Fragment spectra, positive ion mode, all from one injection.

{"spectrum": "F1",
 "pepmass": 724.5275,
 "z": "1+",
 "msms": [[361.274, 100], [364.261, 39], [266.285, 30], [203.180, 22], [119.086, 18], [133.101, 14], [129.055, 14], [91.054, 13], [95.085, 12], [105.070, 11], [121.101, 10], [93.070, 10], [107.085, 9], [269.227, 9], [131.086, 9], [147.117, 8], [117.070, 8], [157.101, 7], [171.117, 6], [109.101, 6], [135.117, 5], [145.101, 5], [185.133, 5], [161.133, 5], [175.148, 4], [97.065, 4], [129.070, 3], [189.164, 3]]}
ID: Ion formula C41H75NO7P+; adduct and structure open. Confidence 1.00. Observed at 20.1 min.

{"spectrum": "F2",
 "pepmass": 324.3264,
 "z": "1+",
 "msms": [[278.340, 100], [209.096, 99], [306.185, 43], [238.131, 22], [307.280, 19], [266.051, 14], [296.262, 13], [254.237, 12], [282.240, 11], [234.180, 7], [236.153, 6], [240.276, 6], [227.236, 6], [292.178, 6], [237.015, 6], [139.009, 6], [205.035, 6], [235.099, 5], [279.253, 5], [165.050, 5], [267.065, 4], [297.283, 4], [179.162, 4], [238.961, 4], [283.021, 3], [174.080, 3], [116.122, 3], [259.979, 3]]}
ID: No annotation. Observed at 13.4 min.

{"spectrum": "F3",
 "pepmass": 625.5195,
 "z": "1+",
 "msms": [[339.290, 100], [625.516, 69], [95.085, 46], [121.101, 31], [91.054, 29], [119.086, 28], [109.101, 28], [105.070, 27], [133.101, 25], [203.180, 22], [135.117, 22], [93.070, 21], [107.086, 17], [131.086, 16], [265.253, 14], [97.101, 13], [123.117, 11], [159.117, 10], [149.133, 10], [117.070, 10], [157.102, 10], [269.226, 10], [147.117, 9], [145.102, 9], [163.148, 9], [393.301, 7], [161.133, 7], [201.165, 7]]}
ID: Ion C41H69O4+, likely [M+H-H2O]+ of C41H70O5; structure open. Class: Glycerolipids. Confidence 0.98. Observed at 15.0 min.

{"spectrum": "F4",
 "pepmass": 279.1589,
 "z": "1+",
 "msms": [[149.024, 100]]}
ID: Ion C16H23O4+, likely [M+H]+ of C16H22O4; structure open. Confidence 0.96. Observed at 16.2 min.
Possible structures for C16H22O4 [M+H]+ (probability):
Dibutyl phthalate, CCCCOC(=O)c1ccccc1C(=O)OCCCC (30%)
Diisobutyl phthalate, CC(C)COC(=O)c1ccccc1C(=O)OCC(C)C (6%)
Octyl hydrogen phthalate, CCCCCCCCOC(=O)c1ccccc1C(=O)O (5%)
not listed (59%)

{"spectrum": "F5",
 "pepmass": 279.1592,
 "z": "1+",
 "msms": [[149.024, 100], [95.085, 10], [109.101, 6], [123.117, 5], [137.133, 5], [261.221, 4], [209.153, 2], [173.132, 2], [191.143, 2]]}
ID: C16H22O4, [M+H]+: Dibutyl phthalate or an isomer (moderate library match). CCCCOC(=O)c1ccccc1C(=O)OCCCC. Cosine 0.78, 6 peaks. Observed at 11.2 min.

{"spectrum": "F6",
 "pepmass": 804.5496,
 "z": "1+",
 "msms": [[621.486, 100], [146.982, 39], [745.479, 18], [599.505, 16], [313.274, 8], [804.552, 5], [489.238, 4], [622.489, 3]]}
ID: Ion C44H80NNaO8P+, likely [M+Na]+ of C44H80NO8P; structure open. Confidence 0.95. Observed at 18.6 min.

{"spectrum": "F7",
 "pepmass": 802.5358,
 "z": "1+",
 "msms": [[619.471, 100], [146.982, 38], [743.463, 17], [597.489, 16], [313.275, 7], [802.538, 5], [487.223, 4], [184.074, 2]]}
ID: Ion C44H78NNaO8P+, likely [M+Na]+ of C44H78NO8P; structure open. Class: Glycerophospholipids. Confidence 0.99. Observed at 17.3 min.

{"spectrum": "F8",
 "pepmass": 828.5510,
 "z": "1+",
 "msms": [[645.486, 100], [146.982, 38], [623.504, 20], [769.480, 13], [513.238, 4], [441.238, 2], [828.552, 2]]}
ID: Ion C46H80NNaO8P+, likely [M+Na]+ of C46H80NO8P; structure open. Confidence 0.98. Observed at 18.3 min.

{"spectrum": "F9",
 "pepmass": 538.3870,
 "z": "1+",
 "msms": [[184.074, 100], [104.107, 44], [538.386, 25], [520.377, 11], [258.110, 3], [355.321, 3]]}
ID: LPC 19:0, C27H56NO7P, [M+H]+; lysophosphatidylcholine by its class-specific fragments. The spectrum gives chain length, not branching or attachment site. Observed at 10.1 min.

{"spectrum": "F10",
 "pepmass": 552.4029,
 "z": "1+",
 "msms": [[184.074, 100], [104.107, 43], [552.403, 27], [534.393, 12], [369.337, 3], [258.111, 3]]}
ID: [M+H]+ of LPC 20:0, C28H58NO7P (rule-based lipid annotation). Observed at 11.1 min.

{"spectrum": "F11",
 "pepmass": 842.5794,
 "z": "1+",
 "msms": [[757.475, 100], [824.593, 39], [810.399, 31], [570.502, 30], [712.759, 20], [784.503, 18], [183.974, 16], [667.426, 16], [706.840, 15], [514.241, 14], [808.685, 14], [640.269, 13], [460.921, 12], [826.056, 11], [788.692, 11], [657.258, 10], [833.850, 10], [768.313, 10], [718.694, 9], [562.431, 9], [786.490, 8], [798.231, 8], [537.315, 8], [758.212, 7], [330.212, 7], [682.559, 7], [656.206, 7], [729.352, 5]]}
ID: No annotation. Observed at 14.1 min.

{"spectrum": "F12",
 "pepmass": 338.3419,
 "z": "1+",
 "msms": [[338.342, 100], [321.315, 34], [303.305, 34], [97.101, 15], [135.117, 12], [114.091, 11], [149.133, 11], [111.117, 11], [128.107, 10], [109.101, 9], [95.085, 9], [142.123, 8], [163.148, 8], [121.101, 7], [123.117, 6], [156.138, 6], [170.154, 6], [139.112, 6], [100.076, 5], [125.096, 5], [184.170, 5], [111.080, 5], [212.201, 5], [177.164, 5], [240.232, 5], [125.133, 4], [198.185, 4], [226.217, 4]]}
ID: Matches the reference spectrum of FA 22:1 amide: C22H43NO, ion [M+H]+. The chain is known only by its carbons and double bonds. Observed at 13.9 min.

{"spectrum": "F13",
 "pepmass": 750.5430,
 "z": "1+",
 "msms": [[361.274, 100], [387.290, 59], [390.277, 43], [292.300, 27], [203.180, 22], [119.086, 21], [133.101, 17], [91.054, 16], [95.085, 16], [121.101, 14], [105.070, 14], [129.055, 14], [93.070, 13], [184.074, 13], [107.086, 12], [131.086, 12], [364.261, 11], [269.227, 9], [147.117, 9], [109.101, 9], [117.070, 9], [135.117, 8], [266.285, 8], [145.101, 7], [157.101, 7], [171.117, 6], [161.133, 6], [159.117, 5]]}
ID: Ion formula C43H77NO7P+; adduct and structure open. Confidence 1.00. Observed at 20.2 min.

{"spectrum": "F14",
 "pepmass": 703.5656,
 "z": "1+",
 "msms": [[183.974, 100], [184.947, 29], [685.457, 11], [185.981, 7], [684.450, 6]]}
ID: Unassigned. Observed at 16.4 min.

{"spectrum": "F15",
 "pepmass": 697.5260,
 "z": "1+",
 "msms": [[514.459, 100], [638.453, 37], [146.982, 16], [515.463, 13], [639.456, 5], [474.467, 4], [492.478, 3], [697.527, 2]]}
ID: Lipid SM 32:1;O2 (C37H75N2O6P, [M+Na]+); chains and positions are not fixed. Confidence 0.97. Observed at 16.0 min.

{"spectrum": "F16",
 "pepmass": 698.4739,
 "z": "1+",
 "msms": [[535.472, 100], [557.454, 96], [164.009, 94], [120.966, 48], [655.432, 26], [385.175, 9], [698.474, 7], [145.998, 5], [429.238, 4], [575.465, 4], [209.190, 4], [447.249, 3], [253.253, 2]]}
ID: Ion C36H70NNaO8P+, likely [M+Na]+ of C36H70NO8P; structure open. Confidence 0.99. Observed at 18.0 min.

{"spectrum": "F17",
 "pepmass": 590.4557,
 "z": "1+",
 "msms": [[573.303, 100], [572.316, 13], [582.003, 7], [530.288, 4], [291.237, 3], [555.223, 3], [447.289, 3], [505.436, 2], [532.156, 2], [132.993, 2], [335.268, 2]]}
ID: Not annotated. Observed at 12.8 min.

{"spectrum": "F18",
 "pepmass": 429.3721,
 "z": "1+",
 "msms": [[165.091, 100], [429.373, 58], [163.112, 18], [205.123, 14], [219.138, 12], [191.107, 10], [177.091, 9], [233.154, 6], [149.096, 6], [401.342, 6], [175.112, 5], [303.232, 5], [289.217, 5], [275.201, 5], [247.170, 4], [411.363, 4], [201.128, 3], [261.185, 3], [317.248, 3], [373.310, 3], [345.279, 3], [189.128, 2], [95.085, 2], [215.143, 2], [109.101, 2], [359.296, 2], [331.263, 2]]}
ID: Ion formula C29H49O2+; adduct and structure open. Confidence 0.98. Observed at 20.1 min.

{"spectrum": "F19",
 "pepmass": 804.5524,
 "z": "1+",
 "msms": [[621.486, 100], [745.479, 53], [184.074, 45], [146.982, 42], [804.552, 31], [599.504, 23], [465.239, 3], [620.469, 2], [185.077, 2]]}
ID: Ion C44H80NNaO8P+, likely [M+Na]+ of C44H80NO8P; structure open. Class: Glycerophospholipids. Confidence 0.93. Observed at 17.8 min.

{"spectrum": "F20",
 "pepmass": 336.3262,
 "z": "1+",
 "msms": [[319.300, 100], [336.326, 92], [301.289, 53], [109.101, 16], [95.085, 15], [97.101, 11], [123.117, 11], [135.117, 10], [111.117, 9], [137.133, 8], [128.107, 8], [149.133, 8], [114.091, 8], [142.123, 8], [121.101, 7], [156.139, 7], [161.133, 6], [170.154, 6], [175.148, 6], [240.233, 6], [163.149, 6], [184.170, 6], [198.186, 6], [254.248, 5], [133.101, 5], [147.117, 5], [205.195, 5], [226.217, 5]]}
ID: Ion formula C22H42NO+; adduct and structure open. Confidence 0.99. Observed at 12.0 min.

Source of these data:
Source: Homo sapiens
Acquired on: LTQ Velos ETD
Sample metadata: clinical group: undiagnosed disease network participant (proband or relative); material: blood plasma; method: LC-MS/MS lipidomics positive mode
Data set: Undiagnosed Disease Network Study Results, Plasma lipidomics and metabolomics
